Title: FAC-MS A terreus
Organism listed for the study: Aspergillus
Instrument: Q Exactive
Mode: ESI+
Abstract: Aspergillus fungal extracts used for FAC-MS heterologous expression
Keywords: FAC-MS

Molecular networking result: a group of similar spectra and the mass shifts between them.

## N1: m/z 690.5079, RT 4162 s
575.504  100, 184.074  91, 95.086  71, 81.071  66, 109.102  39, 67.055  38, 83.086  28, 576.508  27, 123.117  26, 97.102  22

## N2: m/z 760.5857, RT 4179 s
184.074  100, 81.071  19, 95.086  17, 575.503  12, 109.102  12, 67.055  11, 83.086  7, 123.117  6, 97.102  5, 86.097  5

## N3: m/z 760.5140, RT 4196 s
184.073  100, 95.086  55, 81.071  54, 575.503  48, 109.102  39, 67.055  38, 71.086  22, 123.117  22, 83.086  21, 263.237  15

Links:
N2 - N1: 70.078 (+C5H10)
N3 - N1: 70.006 (+C3H2O2)

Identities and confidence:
N2: Lipid: PC 34:1 (C42H82NO8P, [M+H]+). Only the total of carbons and double bonds is known.
N1: Level 3: PC 29:1 | C37H72NO8P | [M+H]+.
N3: [M+H]+ of PS 34:2, C40H74NO10P (rule-based lipid annotation). Sum composition; the individual chains are not resolved.
